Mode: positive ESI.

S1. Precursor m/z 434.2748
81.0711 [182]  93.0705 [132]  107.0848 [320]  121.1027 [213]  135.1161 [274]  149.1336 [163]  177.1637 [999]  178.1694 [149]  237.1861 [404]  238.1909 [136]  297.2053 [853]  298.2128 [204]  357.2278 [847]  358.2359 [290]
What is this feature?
Likely formula C21H36O8 ([M+NH4]+, ion C21H40NO8+). Likely class: Carboxylic acids and derivatives. Estimated probability 0.97. Eluted at 5.7 min.
Peak formulas, by exact mass: 93.0705 C7H9+; 107.0848 C8H11+; 135.1161 C10H15+; 149.1336 C11H17+; 177.1637 C13H21+; 237.1861 C15H25O2+; 357.2278 C19H33O6+
Ranked candidates for C21H36O8 [M+NH4]+: [7-acetyloxy-4,4-bis(3-acetyloxypropyl)heptyl] acetate, CC(=O)OCCCC(CCCOC(C)=O)(CCCOC(C)=O)CCCOC(C)=O: 0.07; [(2S,3S,4R)-2,3,4-triacetyloxytridecyl] acetate, CCCCCCCCCC(OC(C)=O)C(OC(C)=O)C(COC(C)=O)OC(C)=O: 0.05; other: 0.88

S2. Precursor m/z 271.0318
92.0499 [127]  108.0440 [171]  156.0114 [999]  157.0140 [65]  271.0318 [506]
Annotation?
Level 2: sulfamethizole | C9H10N4O2S2 | [M+H]+ | Cc1nnc(NS(=O)(=O)c2ccc(N)cc2)s1. Belongs to Benzenoids / Benzene and substituted derivatives. Eluted at 2.5 min.
Peak formulas, by exact mass: 92.0499 C6H6N+; 108.0440 C6H6NO+; 156.0114 C6H6NO2S+; 271.0318 precursor

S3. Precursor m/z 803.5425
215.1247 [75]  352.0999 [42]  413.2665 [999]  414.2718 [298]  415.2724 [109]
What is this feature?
Ion formula C48H76NaO8+; adduct and structure open. Likely class: Steroids and steroid derivatives. Estimated probability 0.99. Eluted at 4.8 min.
Peak formulas, by exact mass: 215.1247 C9H20NaO4+; 413.2665 C24H38NaO4+

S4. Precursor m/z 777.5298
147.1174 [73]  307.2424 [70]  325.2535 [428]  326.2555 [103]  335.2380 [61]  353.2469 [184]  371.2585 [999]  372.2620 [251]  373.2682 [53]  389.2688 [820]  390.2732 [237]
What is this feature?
Ion formula C48H73O8+; adduct and structure open. Likely class: Steroids and steroid derivatives. Estimated probability 1.00. Eluted at 5.2 min.
Peak formulas, by exact mass: 147.1174 C11H15+; 307.2424 C23H31+; 325.2535 C23H33O+; 335.2380 C24H31O+; 353.2469 C24H33O2+; 371.2585 C24H35O3+; 389.2688 C24H37O4+

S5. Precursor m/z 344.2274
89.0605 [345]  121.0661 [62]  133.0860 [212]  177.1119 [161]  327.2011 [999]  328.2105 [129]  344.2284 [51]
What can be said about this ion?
[M+NH4]+ of C14H30O8: heptaethylene glycol, OCCOCCOCCOCCOCCOCCOCCO. Likely class: Organooxygen compounds. Estimated probability 0.94. Eluted at 2.4 min.
Peak formulas, by exact mass: 89.0605 C4H9O2+; 133.0860 C6H13O3+; 177.1119 C8H17O4+; 327.2011 C14H31O8+; 344.2284 precursor
Ranked candidates for C14H30O8 [M+NH4]+: heptaethylene glycol, OCCOCCOCCOCCOCCOCCOCCO: 0.94; other: 0.06

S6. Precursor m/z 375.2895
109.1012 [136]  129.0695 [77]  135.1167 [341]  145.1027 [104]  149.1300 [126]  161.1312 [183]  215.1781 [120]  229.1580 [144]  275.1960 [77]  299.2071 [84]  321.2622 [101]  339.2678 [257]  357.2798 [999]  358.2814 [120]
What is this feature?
Ion formula C24H39O3+; adduct and structure open. Likely class: Steroids and steroid derivatives. Estimated probability 1.00. Eluted at 6.4 min.
Peak formulas, by exact mass: 109.1012 C8H13+; 129.0695 C10H9+; 135.1167 C10H15+; 229.1580 C16H21O+; 339.2678 C24H35O+; 357.2798 C24H37O2+
Ranked candidates: CC(CCC(=O)O)C1CCC2C3C(=O)CC4CCCCC4(C)C3CCC12C as [M+H]+: 0.05; Hyodeoxycholic acid, CC(CCC(=O)O)C1CCC2C3CC(O)C4CC(O)CCC4(C)C3CCC12C as [M+H-H2O]+: 0.04; CC(CCC(=O)O)C1CCC2C3CCC4CCCCC4(C)C3CC(=O)C12C as [M+H]+: 0.04; other: 0.87

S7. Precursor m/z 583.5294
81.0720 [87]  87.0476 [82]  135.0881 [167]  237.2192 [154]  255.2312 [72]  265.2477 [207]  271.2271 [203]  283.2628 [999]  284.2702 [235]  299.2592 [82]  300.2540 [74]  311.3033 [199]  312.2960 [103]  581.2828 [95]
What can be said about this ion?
Ion formula C36H71O5+; adduct and structure open. Estimated probability 0.95. Eluted at 10.0 min.
Peak formulas, by exact mass: 255.2312 C16H31O2+; 271.2271 C16H31O3+; 283.2628 C18H35O2+; 299.2592 C18H35O3+
Ranked candidates for C36H70O5 [M+H]+: 2-(2-hexadecanoyloxyethoxy)ethyl hexadecanoate, CCCCCCCCCCCCCCCC(=O)OCCOCCOC(=O)CCCCCCCCCCCCCCC: 0.31; 12-(12-hydroxyoctadecanoyloxy)octadecanoic acid, CCCCCCC(O)CCCCCCCCCCC(=O)OC(CCCCCC)CCCCCCCCCCC(=O)O: 0.15; 2-(12-hydroxyoctadecanoyloxy)octadecanoic acid, CCCCCCCCCCCCCCCCC(OC(=O)CCCCCCCCCCC(O)CCCCCC)C(=O)O: 0.04; 12-(7-hydroxyoctadecanoyloxy)octadecanoic acid, CCCCCCCCCCCC(O)CCCCCC(=O)OC(CCCCCC)CCCCCCCCCCC(=O)O: 0.04; other: 0.46

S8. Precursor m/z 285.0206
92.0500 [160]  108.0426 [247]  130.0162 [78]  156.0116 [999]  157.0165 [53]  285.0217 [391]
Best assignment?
Neutral formula C10H9ClN4O2S ([M+H]+); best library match Sulfachloropyridazine, SMILES Nc1ccc(S(=O)(=O)Nc2ccc(Cl)nn2)cc1. Alternative with the same formula: Sulfaclozine (Nc1ccc(S(=O)(=O)Nc2cncc(Cl)n2)cc1). Eluted at 2.8 min.
Peak formulas, by exact mass: 92.0500 C6H6N+; 108.0426 C4H4N4+•; 130.0162 C4H5ClN3+; 156.0116 C6H6NO2S+; 285.0217 precursor

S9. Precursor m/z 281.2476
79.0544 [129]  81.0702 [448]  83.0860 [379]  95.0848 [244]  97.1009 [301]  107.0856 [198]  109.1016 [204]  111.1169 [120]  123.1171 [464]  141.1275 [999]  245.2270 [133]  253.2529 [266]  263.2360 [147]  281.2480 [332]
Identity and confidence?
Ion formula C18H33O2+; adduct and structure open. Estimated probability 1.00. Eluted at 6.7 min.
Peak formulas, by exact mass: 79.0544 C6H7+; 81.0702 C6H9+; 83.0860 C6H11+; 95.0848 C7H11+; 97.1009 C7H13+; 107.0856 C8H11+; 109.1016 C8H13+; 111.1169 C8H15+; 123.1171 C9H15+; 141.1275 C9H17O+; 245.2270 C18H29+; 253.2529 C17H33O+; 281.2480 precursor

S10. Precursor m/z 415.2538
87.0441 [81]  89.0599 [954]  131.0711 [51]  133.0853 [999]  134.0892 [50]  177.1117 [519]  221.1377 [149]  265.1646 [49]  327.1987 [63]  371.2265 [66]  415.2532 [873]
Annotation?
C18H38O10, seen as [M+H]+. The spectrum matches Nonaethylene glycol, OCCOCCOCCOCCOCCOCCOCCOCCOCCO (MSI level 2). Eluted at 2.6 min.
Peak formulas, by exact mass: 87.0441 C4H7O2+; 89.0599 C4H9O2+; 131.0711 C6H11O3+; 133.0853 C6H13O3+; 177.1117 C8H17O4+; 221.1377 C10H21O5+; 265.1646 C12H25O6+; 415.2532 precursor

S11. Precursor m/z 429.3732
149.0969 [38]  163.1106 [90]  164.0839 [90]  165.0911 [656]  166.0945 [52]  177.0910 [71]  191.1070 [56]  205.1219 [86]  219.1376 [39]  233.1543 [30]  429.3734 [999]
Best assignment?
Ion formula C29H49O2+; adduct and structure open. Likely class: Prenol lipids. Estimated probability 0.96. Eluted at 9.7 min.
Peak formulas, by exact mass: 149.0969 C10H13O+; 164.0839 C10H12O2+•; 165.0911 C10H13O2+; 177.0910 C11H13O2+; 191.1070 C12H15O2+; 205.1219 C13H17O2+; 219.1376 C14H19O2+; 233.1543 C15H21O2+; 429.3734 precursor

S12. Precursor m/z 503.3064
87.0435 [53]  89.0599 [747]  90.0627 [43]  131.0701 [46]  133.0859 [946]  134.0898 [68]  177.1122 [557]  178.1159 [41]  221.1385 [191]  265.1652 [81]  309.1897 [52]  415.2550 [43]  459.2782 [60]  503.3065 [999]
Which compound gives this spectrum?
[M+H]+, C22H46O12, OCCOCCOCCOCCOCCOCCOCCOCCOCCOCCOCCO, undecaethylene glycol [level 2]. Eluted at 2.8 min.
Peak formulas, by exact mass: 87.0435 C4H7O2+; 89.0599 C4H9O2+; 131.0701 C6H11O3+; 133.0859 C6H13O3+; 177.1122 C8H17O4+; 221.1385 C10H21O5+; 265.1652 C12H25O6+; 503.3065 precursor

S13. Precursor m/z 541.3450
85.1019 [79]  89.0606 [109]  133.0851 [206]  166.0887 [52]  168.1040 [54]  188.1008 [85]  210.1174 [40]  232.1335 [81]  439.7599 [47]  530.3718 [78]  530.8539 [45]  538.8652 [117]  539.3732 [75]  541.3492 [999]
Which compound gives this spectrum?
Unknown. Eluted at 6.7 min.

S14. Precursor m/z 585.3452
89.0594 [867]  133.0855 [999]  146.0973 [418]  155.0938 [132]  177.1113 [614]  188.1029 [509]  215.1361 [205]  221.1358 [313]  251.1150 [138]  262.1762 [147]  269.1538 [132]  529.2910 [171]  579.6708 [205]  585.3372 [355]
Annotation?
No confident match or formula. Eluted at 3.9 min.

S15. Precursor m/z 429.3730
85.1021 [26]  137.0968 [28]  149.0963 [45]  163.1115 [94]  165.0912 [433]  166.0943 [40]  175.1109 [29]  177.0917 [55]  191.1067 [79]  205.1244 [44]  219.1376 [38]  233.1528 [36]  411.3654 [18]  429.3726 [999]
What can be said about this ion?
Ion formula C29H49O2+; adduct and structure open. Likely class: Prenol lipids. Estimated probability 0.98. Eluted at 9.1 min.
Peak formulas, by exact mass: 85.1021 C6H13+; 137.0968 C9H13O+; 149.0963 C10H13O+; 163.1115 C11H15O+; 165.0912 C10H13O2+; 177.0917 C11H13O2+; 191.1067 C12H15O2+; 219.1376 C14H19O2+; 429.3726 precursor

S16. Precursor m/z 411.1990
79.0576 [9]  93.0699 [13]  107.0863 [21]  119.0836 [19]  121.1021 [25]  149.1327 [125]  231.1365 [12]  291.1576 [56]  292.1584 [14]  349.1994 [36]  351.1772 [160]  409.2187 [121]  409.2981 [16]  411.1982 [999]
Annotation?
Likely formula C19H32O8 ([M+Na]+, ion C19H32NaO8+). Estimated probability 0.96. Eluted at 5.2 min.
Peak formulas, by exact mass: 93.0699 C7H9+; 107.0863 C8H11+; 121.1021 C9H13+; 149.1327 C11H17+; 231.1365 C13H20NaO2+; 291.1576 C15H24NaO4+; 349.1994 C18H30NaO5+; 351.1772 C17H28NaO6+; 411.1982 precursor

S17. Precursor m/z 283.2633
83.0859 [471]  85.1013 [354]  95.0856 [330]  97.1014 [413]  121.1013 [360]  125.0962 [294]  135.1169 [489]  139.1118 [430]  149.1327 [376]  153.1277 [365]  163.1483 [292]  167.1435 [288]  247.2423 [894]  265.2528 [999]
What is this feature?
Ion formula C18H35O2+; adduct and structure open. Estimated probability 1.00. Eluted at 6.5 min.
Peak formulas, by exact mass: 83.0859 C6H11+; 85.1013 C6H13+; 95.0856 C7H11+; 97.1014 C7H13+; 121.1013 C9H13+; 125.0962 C8H13O+; 135.1169 C10H15+; 139.1118 C9H15O+; 149.1327 C11H17+; 153.1277 C10H17O+; 167.1435 C11H19O+; 247.2423 C18H31+; 265.2528 C18H33O+

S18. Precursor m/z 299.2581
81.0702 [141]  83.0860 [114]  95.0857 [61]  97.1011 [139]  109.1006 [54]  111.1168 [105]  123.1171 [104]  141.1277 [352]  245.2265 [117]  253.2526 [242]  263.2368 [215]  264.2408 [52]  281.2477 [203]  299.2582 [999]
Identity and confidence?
Ion formula C18H35O3+; adduct and structure open. Likely class: Fatty Acyls. Estimated probability 1.00. Eluted at 6.7 min.
Peak formulas, by exact mass: 81.0702 C6H9+; 83.0860 C6H11+; 95.0857 C7H11+; 97.1011 C7H13+; 109.1006 C8H13+; 111.1168 C8H15+; 123.1171 C9H15+; 141.1277 C9H17O+; 245.2265 C18H29+; 253.2526 C17H33O+; 263.2368 C18H31O+; 281.2477 C18H33O2+; 299.2582 precursor

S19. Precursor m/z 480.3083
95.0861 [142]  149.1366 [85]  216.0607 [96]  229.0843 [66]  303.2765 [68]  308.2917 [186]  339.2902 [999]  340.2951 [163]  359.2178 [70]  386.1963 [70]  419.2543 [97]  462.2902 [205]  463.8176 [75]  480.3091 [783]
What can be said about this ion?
Level 3: LPE 18:1 | C23H46NO7P | [M+H]+. Eluted at 6.0 min.
Peak formulas, by exact mass: 95.0861 C7H11+; 229.0843 C7H18O6P+; 339.2902 C21H39O3+; 480.3091 precursor

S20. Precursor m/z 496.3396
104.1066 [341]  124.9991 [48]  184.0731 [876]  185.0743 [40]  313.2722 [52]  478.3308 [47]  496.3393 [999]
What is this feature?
Level 3: LPC 16:0 | C24H50NO7P | [M+H]+. The spectrum gives chain length, not branching or attachment site. Eluted at 5.9 min.
Peak formulas, by exact mass: 104.1066 C5H14NO+; 124.9991 C2H6O4P+; 184.0731 C5H15NO4P+; 478.3308 C24H49NO6P+; 496.3393 precursor

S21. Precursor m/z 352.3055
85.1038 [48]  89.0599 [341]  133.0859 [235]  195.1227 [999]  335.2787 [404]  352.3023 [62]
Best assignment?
Likely formula C18H38O5 ([M+NH4]+, ion C18H42NO5+). Likely class: Organooxygen compounds. Estimated probability 0.94. Eluted at 5.9 min.
Peak formulas, by exact mass: 195.1227 C8H19O5+; 335.2787 C18H39O5+; 352.3023 precursor
Ranked candidates for C18H38O5 [M+NH4]+: 2-[2-[2-(2-decoxyethoxy)ethoxy]ethoxy]ethanol, CCCCCCCCCCOCCOCCOCCOCCO: 0.37; 2-[2-[2-[2-(8-methylnonoxy)ethoxy]ethoxy]ethoxy]ethanol, CC(C)CCCCCCCOCCOCCOCCOCCO: 0.05; other: 0.58

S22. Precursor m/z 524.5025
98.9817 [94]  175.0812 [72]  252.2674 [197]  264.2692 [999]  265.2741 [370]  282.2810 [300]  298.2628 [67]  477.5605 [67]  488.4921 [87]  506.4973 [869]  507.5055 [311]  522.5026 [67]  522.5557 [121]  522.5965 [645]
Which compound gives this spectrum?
Cer 18:1;O2/15:0, C33H65NO3, [M+H]+; ceramide by its class-specific fragments. Eluted at 9.5 min.
Peak formulas, by exact mass: 264.2692 C18H34N+

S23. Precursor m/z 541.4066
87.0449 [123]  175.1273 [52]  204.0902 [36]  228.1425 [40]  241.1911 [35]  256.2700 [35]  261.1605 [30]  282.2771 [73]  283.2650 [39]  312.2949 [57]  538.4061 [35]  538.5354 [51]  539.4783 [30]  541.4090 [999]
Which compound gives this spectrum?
Not annotated. Eluted at 8.6 min.

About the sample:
Organism: Homo sapiens
Acquired on: maXis
Study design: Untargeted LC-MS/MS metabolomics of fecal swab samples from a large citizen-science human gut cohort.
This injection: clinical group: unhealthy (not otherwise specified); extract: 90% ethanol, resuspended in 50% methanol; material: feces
Project: AmericanGut3K dataset
